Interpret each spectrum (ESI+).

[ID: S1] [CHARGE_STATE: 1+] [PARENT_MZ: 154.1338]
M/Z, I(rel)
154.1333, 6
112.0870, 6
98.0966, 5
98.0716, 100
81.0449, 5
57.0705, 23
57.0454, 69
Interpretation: Likely formula C8H15N3 ([M+H]+, ion C8H16N3+). Estimated probability 0.95. RT = 438 s.
Peaks:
- m/z 154.1333 C8H16N3+ (precursor)
- m/z 112.0870 C5H10N3+
- m/z 98.0966 C6H12N+
- m/z 98.0716 C4H8N3+
- m/z 81.0449 C4H5N2+
- m/z 57.0705 C4H9+
- m/z 57.0454 C2H5N2+

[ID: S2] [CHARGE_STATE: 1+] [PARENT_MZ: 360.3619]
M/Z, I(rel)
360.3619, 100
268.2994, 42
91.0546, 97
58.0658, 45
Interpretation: [M]+ of C25H46N: Cetalkonium, CCCCCCCCCCCCCCCC[N+](C)(C)Cc1ccccc1, or an isomer much like it. Class: Benzene and substituted derivatives. Estimated probability 0.97. RT = 441 s.
Ranked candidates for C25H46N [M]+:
- Cetalkonium, CCCCCCCCCCCCCCCC[N+](C)(C)Cc1ccccc1 (0.97)
- something else (0.03)
Peaks:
- m/z 360.3619 C25H46N+ (precursor)
- m/z 268.2994 C18H38N+
- m/z 91.0546 C7H7+
- m/z 58.0658 C3H8N+

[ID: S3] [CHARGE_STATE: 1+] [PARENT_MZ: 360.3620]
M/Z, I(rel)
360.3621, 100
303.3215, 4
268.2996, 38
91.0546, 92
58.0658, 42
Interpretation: [M]+ of C25H46N: Cetalkonium, CCCCCCCCCCCCCCCC[N+](C)(C)Cc1ccccc1, or an isomer much like it. Class: Benzene and substituted derivatives. Estimated probability 0.97. RT = 436 s.
Ranked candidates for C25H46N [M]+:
- Cetalkonium, CCCCCCCCCCCCCCCC[N+](C)(C)Cc1ccccc1 (0.97)
- something else (0.03)
Peaks:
- m/z 360.3621 C25H46N+ (precursor)
- m/z 268.2996 C18H38N+
- m/z 91.0546 C7H7+
- m/z 58.0658 C3H8N+

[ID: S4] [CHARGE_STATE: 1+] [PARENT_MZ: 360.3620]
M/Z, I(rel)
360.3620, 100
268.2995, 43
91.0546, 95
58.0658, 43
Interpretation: [M]+ of C25H46N: Cetalkonium, CCCCCCCCCCCCCCCC[N+](C)(C)Cc1ccccc1, or an isomer much like it. Class: Benzene and substituted derivatives. Estimated probability 0.97. RT = 430 s.
Ranked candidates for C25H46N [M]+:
- Cetalkonium, CCCCCCCCCCCCCCCC[N+](C)(C)Cc1ccccc1 (0.97)
- something else (0.03)
Peaks:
- m/z 360.3620 C25H46N+ (precursor)
- m/z 268.2995 C18H38N+
- m/z 91.0546 C7H7+
- m/z 58.0658 C3H8N+

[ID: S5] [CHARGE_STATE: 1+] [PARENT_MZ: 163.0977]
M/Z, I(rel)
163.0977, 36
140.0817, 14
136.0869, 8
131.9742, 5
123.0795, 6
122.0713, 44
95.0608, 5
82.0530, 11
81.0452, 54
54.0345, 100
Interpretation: Composition C8H11N4+; not identified further. Estimated probability 1.00. RT = 437 s.
Peaks:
- m/z 163.0977 C8H11N4+ (precursor)
- m/z 136.0869 C7H10N3+
- m/z 122.0713 C6H8N3+
- m/z 95.0608 C5H7N2+
- m/z 81.0452 C4H5N2+
- m/z 54.0345 C3H4N+

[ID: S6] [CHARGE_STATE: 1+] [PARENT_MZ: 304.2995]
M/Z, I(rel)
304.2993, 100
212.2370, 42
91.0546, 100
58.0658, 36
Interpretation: [M]+ of C21H38N: Benzododecinium, CCCCCCCCCCCC[N+](C)(C)Cc1ccccc1, or an isomer much like it. Class: Benzene and substituted derivatives. Estimated probability 0.97. RT = 431 s.
Ranked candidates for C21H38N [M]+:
- Benzododecinium, CCCCCCCCCCCC[N+](C)(C)Cc1ccccc1 (0.97)
- something else (0.03)
Peaks:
- m/z 304.2993 C21H38N+ (precursor)
- m/z 212.2370 C14H30N+
- m/z 91.0546 C7H7+
- m/z 58.0658 C3H8N+

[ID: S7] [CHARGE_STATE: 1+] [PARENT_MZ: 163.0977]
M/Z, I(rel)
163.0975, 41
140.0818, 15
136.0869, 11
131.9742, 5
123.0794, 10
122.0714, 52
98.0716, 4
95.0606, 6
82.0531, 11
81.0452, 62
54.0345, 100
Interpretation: Composition C8H11N4+; not identified further. Estimated probability 1.00. RT = 444 s.
Peaks:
- m/z 163.0975 C8H11N4+ (precursor)
- m/z 136.0869 C7H10N3+
- m/z 123.0794 C6H9N3+•
- m/z 122.0714 C6H8N3+
- m/z 98.0716 C4H8N3+
- m/z 95.0606 C5H7N2+
- m/z 81.0452 C4H5N2+
- m/z 54.0345 C3H4N+

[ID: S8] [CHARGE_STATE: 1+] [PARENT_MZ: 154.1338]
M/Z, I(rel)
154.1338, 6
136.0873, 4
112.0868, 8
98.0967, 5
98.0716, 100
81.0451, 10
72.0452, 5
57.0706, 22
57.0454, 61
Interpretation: Likely formula C8H15N3 ([M+H]+, ion C8H16N3+). Estimated probability 0.95. RT = 431 s.
Peaks:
- m/z 154.1338 C8H16N3+ (precursor)
- m/z 112.0868 C5H10N3+
- m/z 98.0967 C6H12N+
- m/z 98.0716 C4H8N3+
- m/z 81.0451 C4H5N2+
- m/z 57.0706 C4H9+
- m/z 57.0454 C2H5N2+

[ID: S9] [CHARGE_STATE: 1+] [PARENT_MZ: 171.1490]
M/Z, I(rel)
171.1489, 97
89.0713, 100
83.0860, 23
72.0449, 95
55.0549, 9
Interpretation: Likely formula C9H18N2O ([M+H]+, ion C9H19N2O+). Estimated probability 0.91. RT = 437 s.
Ranked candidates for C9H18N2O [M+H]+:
- 3-Cyclohexyl-1,1-dimethylurea, CN(C)C(=O)NC1CCCCC1 (0.28)
- something else (0.72)
Peaks:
- m/z 171.1489 C9H19N2O+ (precursor)
- m/z 89.0713 C3H9N2O+
- m/z 83.0860 C6H11+
- m/z 72.0449 C3H6NO+
- m/z 55.0549 C4H7+

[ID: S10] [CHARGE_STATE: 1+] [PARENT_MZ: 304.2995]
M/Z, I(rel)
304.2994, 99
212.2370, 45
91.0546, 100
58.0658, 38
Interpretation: [M]+ of C21H38N: Benzododecinium, CCCCCCCCCCCC[N+](C)(C)Cc1ccccc1, or an isomer much like it. Class: Benzene and substituted derivatives. Estimated probability 0.97. RT = 437 s.
Ranked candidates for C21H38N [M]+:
- Benzododecinium, CCCCCCCCCCCC[N+](C)(C)Cc1ccccc1 (0.97)
- something else (0.03)
Peaks:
- m/z 304.2994 C21H38N+ (precursor)
- m/z 212.2370 C14H30N+
- m/z 91.0546 C7H7+
- m/z 58.0658 C3H8N+

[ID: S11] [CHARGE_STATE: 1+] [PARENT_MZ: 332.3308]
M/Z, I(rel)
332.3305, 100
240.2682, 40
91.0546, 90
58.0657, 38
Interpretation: [M]+ of C23H42N: Benzyl-dimethyl-tetradecylammonium, CCCCCCCCCCCCCC[N+](C)(C)Cc1ccccc1, or an isomer much like it. Class: Benzene and substituted derivatives. Estimated probability 0.97. RT = 431 s.
Ranked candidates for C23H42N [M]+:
- Benzyl-dimethyl-tetradecylammonium, CCCCCCCCCCCCCC[N+](C)(C)Cc1ccccc1 (0.97)
- something else (0.03)
Peaks:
- m/z 332.3305 C23H42N+ (precursor)
- m/z 240.2682 C16H34N+
- m/z 91.0546 C7H7+
- m/z 58.0657 C3H8N+

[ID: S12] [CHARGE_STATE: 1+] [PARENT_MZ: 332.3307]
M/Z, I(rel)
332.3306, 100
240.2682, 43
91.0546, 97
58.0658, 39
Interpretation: [M]+ of C23H42N: Benzyl-dimethyl-tetradecylammonium, CCCCCCCCCCCCCC[N+](C)(C)Cc1ccccc1, or an isomer much like it. Class: Benzene and substituted derivatives. Estimated probability 0.97. RT = 442 s.
Ranked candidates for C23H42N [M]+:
- Benzyl-dimethyl-tetradecylammonium, CCCCCCCCCCCCCC[N+](C)(C)Cc1ccccc1 (0.97)
- something else (0.03)
Peaks:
- m/z 332.3306 C23H42N+ (precursor)
- m/z 240.2682 C16H34N+
- m/z 91.0546 C7H7+
- m/z 58.0658 C3H8N+

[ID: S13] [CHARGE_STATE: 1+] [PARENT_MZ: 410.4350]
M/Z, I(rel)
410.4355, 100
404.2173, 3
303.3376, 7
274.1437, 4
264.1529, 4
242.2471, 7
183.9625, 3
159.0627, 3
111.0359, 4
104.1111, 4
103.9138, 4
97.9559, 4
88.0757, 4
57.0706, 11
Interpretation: No confident match or formula. RT = 434 s

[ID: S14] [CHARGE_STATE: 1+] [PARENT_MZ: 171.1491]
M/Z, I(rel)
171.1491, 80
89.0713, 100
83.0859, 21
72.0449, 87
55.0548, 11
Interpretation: Likely formula C9H18N2O ([M+H]+, ion C9H19N2O+). Estimated probability 0.91. RT = 444 s.
Ranked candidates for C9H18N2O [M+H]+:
- 3-Cyclohexyl-1,1-dimethylurea, CN(C)C(=O)NC1CCCCC1 (0.28)
- something else (0.72)
Peaks:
- m/z 171.1491 C9H19N2O+ (precursor)
- m/z 89.0713 C3H9N2O+
- m/z 83.0859 C6H11+
- m/z 72.0449 C3H6NO+
- m/z 55.0548 C4H7+

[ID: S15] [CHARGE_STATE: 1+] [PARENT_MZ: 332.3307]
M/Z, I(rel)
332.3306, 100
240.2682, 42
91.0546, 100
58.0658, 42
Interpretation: [M]+ of C23H42N: Benzyl-dimethyl-tetradecylammonium, CCCCCCCCCCCCCC[N+](C)(C)Cc1ccccc1, or an isomer much like it. Class: Benzene and substituted derivatives. Estimated probability 0.97. RT = 436 s.
Ranked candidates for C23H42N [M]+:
- Benzyl-dimethyl-tetradecylammonium, CCCCCCCCCCCCCC[N+](C)(C)Cc1ccccc1 (0.97)
- something else (0.03)
Peaks:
- m/z 332.3306 C23H42N+ (precursor)
- m/z 240.2682 C16H34N+
- m/z 91.0546 C7H7+
- m/z 58.0658 C3H8N+

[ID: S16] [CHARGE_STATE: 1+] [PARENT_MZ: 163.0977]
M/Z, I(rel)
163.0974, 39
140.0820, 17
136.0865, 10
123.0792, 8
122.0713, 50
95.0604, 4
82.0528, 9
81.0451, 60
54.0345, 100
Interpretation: Composition C8H11N4+; not identified further. Estimated probability 1.00. RT = 430 s.
Peaks:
- m/z 163.0974 C8H11N4+ (precursor)
- m/z 136.0865 C7H10N3+
- m/z 122.0713 C6H8N3+
- m/z 95.0604 C5H7N2+
- m/z 81.0451 C4H5N2+
- m/z 54.0345 C3H4N+

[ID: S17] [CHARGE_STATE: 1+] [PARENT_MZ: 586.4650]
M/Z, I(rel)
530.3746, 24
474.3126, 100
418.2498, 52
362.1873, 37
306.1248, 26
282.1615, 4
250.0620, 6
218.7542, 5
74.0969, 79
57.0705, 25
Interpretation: Unassigned. RT = 444 s

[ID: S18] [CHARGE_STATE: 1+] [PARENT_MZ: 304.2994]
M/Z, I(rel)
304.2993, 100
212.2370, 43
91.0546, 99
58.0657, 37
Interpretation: [M]+ of C21H38N: Benzododecinium, CCCCCCCCCCCC[N+](C)(C)Cc1ccccc1, or an isomer much like it. Class: Benzene and substituted derivatives. Estimated probability 0.97. RT = 442 s.
Ranked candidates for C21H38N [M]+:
- Benzododecinium, CCCCCCCCCCCC[N+](C)(C)Cc1ccccc1 (0.97)
- something else (0.03)
Peaks:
- m/z 304.2993 C21H38N+ (precursor)
- m/z 212.2370 C14H30N+
- m/z 91.0546 C7H7+
- m/z 58.0657 C3H8N+

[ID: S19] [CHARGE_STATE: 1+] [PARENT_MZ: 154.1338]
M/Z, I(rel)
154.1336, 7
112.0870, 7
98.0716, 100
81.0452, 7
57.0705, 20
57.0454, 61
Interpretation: Likely formula C8H15N3 ([M+H]+, ion C8H16N3+). Estimated probability 0.95. RT = 444 s.
Peaks:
- m/z 154.1336 C8H16N3+ (precursor)
- m/z 112.0870 C5H10N3+
- m/z 98.0716 C4H8N3+
- m/z 81.0452 C4H5N2+
- m/z 57.0705 C4H9+
- m/z 57.0454 C2H5N2+

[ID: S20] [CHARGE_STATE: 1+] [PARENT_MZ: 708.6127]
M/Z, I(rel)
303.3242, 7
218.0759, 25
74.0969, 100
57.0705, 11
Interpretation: No confident match or formula. RT = 440 s

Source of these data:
Organism or sample type: Streptomyces sp.
Acquired on: Q Exactive HF
Title: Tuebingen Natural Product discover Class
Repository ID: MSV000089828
